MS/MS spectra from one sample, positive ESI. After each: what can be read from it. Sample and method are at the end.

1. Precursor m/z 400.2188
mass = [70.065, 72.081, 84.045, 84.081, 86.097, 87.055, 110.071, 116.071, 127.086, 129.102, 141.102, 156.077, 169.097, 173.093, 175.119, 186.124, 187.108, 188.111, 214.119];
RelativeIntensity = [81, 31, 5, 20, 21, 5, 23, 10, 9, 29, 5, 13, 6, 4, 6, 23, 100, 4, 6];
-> Ion C17H30N5O6+, likely [M+H]+ of C17H29N5O6; structure open. Retention time: 0.4 min.
Peak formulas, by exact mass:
214.119 C9H16N3O3+
187.108 C8H15N2O3+
186.124 C8H16N3O2+
175.119 C6H15N4O2+
173.093 C7H13N2O3+
169.097 C8H13N2O2+
156.077 C6H10N3O2+
141.102 C7H13N2O+
129.102 C6H13N2O+
127.086 C6H11N2O+
116.071 C5H10NO2+
110.071 C5H8N3+
87.055 C3H7N2O+
86.097 C5H12N+
84.081 C5H10N+
84.045 C4H6NO+
72.081 C4H10N+
70.065 C4H8N+
Structure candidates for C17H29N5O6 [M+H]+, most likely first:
CC(NC(=O)C1CCCN1C(=O)C(NC(=O)C(N)CC(N)=O)C(C)C)C(=O)O (in silico) 0.18
something else 0.82

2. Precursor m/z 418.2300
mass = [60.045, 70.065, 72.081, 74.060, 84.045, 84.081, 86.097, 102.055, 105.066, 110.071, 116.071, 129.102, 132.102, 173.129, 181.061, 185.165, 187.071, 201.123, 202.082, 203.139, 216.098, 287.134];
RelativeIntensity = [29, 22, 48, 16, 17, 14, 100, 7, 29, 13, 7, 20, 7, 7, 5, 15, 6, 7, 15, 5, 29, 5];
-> Ion C17H32N5O7+, likely [M+H]+ of C17H31N5O7; structure open. Retention time: 0.7 min.
Peak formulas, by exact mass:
287.134 C11H19N4O5+
216.098 C8H14N3O4+
203.139 C9H19N2O3+
202.082 C7H12N3O4+
201.123 C9H17N2O3+
187.071 C7H11N2O4+
185.165 C10H21N2O+
181.061 C8H9N2O3+
173.129 C8H17N2O2+
132.102 C6H14NO2+
129.102 C6H13N2O+
116.071 C5H10NO2+
110.071 C5H8N3+
105.066 C3H9N2O2+
102.055 C4H8NO2+
86.097 C5H12N+
84.081 C5H10N+
84.045 C4H6NO+
74.060 C3H8NO+
72.081 C4H10N+
70.065 C4H8N+
60.045 C2H6NO+

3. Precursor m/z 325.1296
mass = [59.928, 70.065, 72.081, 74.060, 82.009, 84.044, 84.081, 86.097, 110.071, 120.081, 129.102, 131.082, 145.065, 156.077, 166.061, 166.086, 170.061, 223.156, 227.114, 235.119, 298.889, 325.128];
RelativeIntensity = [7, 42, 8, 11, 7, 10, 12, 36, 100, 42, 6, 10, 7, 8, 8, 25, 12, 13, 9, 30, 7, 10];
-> Ion formula C17H17N4O3+; adduct and structure open. Another ion of the same compound would help confirm this. Retention time: 1.1 min.
Peak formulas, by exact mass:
325.128 C17H17N4O3+ (precursor)
170.061 C11H8NO+
166.086 C9H12NO2+
166.061 C7H8N3O2+
156.077 C6H10N3O2+
145.065 C10H9O+
131.082 C5H11N2O2+
120.081 C8H10N+
110.071 C5H8N3+
84.081 C5H10N+
84.044 C4H6NO+
74.060 C3H8NO+
72.081 C4H10N+
70.065 C4H8N+

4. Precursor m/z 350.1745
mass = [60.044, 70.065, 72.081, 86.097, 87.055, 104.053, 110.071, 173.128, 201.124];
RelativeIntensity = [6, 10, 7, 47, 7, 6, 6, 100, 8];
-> Ion C14H28N3O5S+, likely [M+H]+ of C14H27N3O5S; structure open. Class: Carboxylic acids and derivatives. Retention time: 1.6 min.
Peak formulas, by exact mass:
201.124 C9H17N2O3+
173.128 C8H17N2O2+
110.071 C5H8N3+
104.053 C4H10NS+
87.055 C3H7N2O+
86.097 C5H12N+
72.081 C4H10N+
70.065 C4H8N+
60.044 C2H6NO+
Structure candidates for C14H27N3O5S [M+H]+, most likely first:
Ser-Ile-Met, CCC(C)C(NC(=O)C(N)CO)C(=O)NC(CCSC)C(=O)O 0.11
Ser-Leu-Met, CSCCC(NC(=O)C(CC(C)C)NC(=O)C(N)CO)C(=O)O 0.06
something else 0.83

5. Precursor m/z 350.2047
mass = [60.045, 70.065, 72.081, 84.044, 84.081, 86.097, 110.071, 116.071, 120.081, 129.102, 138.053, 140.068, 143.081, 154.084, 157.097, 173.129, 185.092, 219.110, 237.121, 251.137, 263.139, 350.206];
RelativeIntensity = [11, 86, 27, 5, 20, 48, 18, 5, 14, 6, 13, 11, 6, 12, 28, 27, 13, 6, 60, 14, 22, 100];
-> Ion C16H29N3NaO4+, likely [M+Na]+ of C16H29N3O4; structure open. Retention time: 2.1 min.
Peak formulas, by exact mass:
350.206 C16H29N3NaO4+ (precursor)
263.139 C14H19N2O3+ (C2H10NNaO lost)
251.137 C11H20N2NaO3+ (C5H9NO lost)
237.121 C10H18N2NaO3+
219.110 C10H16N2NaO2+
185.092 C8H13N2O3+
173.129 C8H17N2O2+
157.097 C7H13N2O2+
154.084 C6H13NNaO2+
143.081 C6H11N2O2+
140.068 C5H11NNaO2+
138.053 C5H9NNaO2+
129.102 C6H13N2O+
120.081 C8H10N+
116.071 C5H10NO2+
110.071 C5H8N3+
86.097 C5H12N+
84.081 C5H10N+
84.044 C4H6NO+
72.081 C4H10N+
70.065 C4H8N+
60.045 C2H6NO+
Structure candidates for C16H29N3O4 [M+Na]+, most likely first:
Ile-Pro-Val, CCC(C)C(N)C(=O)N1CCCC1C(=O)NC(C(=O)O)C(C)C 0.07
Diprotin B, CC(C)CC(NC(=O)C1CCCN1C(=O)C(N)C(C)C)C(=O)O 0.04
CCC(C)C(NC(=O)C1CCCN1C(=O)C(N)C(C)C)C(=O)O 0.04
something else 0.85

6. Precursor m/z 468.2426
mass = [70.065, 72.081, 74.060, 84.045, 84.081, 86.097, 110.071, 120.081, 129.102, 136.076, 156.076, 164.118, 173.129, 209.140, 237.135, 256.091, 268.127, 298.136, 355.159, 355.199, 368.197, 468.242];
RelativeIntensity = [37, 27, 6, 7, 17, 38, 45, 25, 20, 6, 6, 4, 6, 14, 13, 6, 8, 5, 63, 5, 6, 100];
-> Ion C19H35N5NaO7+, likely [M+Na]+ of C19H35N5O7; structure open. Class: Polypeptides. Another ion of the same compound would help confirm this. Retention time: 2.1 min.
Peak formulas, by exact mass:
468.242 C19H35N5NaO7+ (precursor)
355.159 C13H24N4NaO6+
298.136 C8H20N5O7+
268.127 C10H19N3NaO4+
256.091 C8H15N3NaO5+
237.135 C11H17N4O2+
209.140 C10H17N4O+
173.129 C8H17N2O2+
164.118 C9H14N3+
156.076 C6H10N3O2+
136.076 C8H10NO+
129.102 C6H13N2O+
120.081 C8H10N+
110.071 C5H8N3+
86.097 C5H12N+
84.081 C5H10N+
84.045 C4H6NO+
74.060 C3H8NO+
72.081 C4H10N+
70.065 C4H8N+

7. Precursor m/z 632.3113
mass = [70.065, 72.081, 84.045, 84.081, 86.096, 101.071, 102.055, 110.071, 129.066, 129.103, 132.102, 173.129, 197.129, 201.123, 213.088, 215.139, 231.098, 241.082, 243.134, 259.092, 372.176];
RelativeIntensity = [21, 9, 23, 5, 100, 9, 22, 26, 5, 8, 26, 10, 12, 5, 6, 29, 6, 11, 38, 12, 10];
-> Ion C27H46N5O12+, likely [M+H]+ of C27H45N5O12; structure open. Retention time: 2.5 min.
Peak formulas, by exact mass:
372.176 C16H26N3O7+
259.092 C10H15N2O6+
243.134 C11H19N2O4+
241.082 C10H13N2O5+
231.098 C9H15N2O5+
215.139 C10H19N2O3+
213.088 C9H13N2O4+
201.123 C9H17N2O3+
197.129 C10H17N2O2+
173.129 C8H17N2O2+
132.102 C6H14NO2+
129.103 C6H13N2O+
129.066 C5H9N2O2+
110.071 C5H8N3+
102.055 C4H8NO2+
101.071 C4H9N2O+
86.096 C5H12N+
84.081 C5H10N+
84.045 C4H6NO+
72.081 C4H10N+
70.065 C4H8N+

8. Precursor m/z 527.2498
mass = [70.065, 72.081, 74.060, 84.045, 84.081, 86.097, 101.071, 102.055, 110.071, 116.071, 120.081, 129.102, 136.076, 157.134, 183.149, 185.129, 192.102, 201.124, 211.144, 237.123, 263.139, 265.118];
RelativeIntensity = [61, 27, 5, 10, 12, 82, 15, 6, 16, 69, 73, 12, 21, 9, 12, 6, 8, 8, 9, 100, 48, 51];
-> Ion C27H35N4O7+, likely [M+H]+ of C27H34N4O7; structure open. Retention time: 2.8 min.
Peak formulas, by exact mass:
265.118 C13H17N2O4+
263.139 C14H19N2O3+
237.123 C12H17N2O3+
211.144 C11H19N2O2+
201.124 C9H17N2O3+
192.102 C11H14NO2+
185.129 C9H17N2O2+
183.149 C10H19N2O+
157.134 C8H17N2O+
136.076 C8H10NO+
129.102 C6H13N2O+
120.081 C8H10N+
116.071 C5H10NO2+
110.071 C5H8N3+
102.055 C4H8NO2+
101.071 C4H9N2O+
86.097 C5H12N+
84.081 C5H10N+
84.045 C4H6NO+
74.060 C3H8NO+
72.081 C4H10N+
70.065 C4H8N+
Structure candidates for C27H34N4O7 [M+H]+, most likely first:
CC(O)C(N)C(=O)NC(Cc1ccc(O)cc1)C(=O)NC(Cc1ccccc1)C(=O)N1CCCC1C(=O)O (in silico) 0.22
something else 0.78

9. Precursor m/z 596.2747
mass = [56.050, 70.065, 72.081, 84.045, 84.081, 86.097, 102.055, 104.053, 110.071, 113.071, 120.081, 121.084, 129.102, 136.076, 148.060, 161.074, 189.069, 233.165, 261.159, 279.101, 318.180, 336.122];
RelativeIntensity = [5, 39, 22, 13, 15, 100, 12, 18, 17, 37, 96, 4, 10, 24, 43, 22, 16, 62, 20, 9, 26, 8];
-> Ion C27H42N5O8S+, likely [M+H]+ of C27H41N5O8S; structure open. Class: Polypeptides. Retention time: 2.9 min.
Peak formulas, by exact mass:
336.122 C12H22N3O6S+
318.180 C17H24N3O3+
261.159 C15H21N2O2+
233.165 C14H21N2O+
161.074 C6H13N2OS+
148.060 C5H10NO4+
136.076 C8H10NO+
129.102 C6H13N2O+
120.081 C8H10N+
113.071 C5H9N2O+
110.071 C5H8N3+
104.053 C4H10NS+
102.055 C4H8NO2+
86.097 C5H12N+
84.081 C5H10N+
84.045 C4H6NO+
72.081 C4H10N+
70.065 C4H8N+
56.050 C3H6N+

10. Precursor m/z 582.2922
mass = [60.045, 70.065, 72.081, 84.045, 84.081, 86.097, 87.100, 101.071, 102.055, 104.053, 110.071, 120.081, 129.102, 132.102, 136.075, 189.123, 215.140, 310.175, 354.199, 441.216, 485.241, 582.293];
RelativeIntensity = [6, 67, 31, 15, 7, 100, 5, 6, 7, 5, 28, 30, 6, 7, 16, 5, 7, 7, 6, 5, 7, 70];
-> Ion C25H45N5NaO7S+, likely [M+Na]+ of C25H45N5O7S; structure open. Class: Carboxylic acids and derivatives. Another ion of the same compound would help confirm this. Retention time: 2.9 min.
Peak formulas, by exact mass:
582.293 C25H45N5NaO7S+ (precursor)
485.241 C20H38N4NaO6S+ (C5H7NO lost)
215.140 C10H19N2O3+
189.123 C8H17N2O3+
136.075 C8H10NO+
132.102 C6H14NO2+
129.102 C6H13N2O+
120.081 C8H10N+
110.071 C5H8N3+
104.053 C4H10NS+
102.055 C4H8NO2+
101.071 C4H9N2O+
86.097 C5H12N+
84.081 C5H10N+
84.045 C4H6NO+
72.081 C4H10N+
70.065 C4H8N+
60.045 C2H6NO+

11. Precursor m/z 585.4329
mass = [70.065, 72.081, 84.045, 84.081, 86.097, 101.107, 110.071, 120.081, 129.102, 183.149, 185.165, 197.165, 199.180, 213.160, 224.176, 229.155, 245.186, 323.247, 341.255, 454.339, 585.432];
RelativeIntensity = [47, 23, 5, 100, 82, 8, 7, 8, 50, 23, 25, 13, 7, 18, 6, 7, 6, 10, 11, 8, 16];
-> Ion C29H57N6O6+, likely [M+H]+ of C29H56N6O6; structure open. Retention time: 3.1 min.
Peak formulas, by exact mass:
585.432 C29H57N6O6+ (precursor)
454.339 C23H44N5O4+
341.255 C17H33N4O3+
245.186 C12H25N2O3+
229.155 C11H21N2O3+
224.176 C12H22N3O+
213.160 C11H21N2O2+
199.180 C11H23N2O+
197.165 C11H21N2O+
185.165 C10H21N2O+
183.149 C10H19N2O+
129.102 C6H13N2O+
120.081 C8H10N+
110.071 C5H8N3+
101.107 C5H13N2+
86.097 C5H12N+
84.081 C5H10N+
84.045 C4H6NO+
72.081 C4H10N+
70.065 C4H8N+

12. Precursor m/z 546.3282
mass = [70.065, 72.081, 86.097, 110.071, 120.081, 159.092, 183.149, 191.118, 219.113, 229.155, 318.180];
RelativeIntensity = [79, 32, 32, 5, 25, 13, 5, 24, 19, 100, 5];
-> Ion C28H44N5O6+, likely [M+H]+ of C28H43N5O6; structure open. Class: Polypeptides. Retention time: 3.3 min.
Peak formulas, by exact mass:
229.155 C11H21N2O3+
219.113 C12H15N2O2+
191.118 C11H15N2O+
183.149 C10H19N2O+
159.092 C10H11N2+
120.081 C8H10N+
110.071 C5H8N3+
86.097 C5H12N+
72.081 C4H10N+
70.065 C4H8N+

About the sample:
Source: Mus musculus
Instrument: Q Exactive
Method: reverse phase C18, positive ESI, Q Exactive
Extract: methanol-water (1:1)
Data set: ABX 3D Mouse Plates 1-16
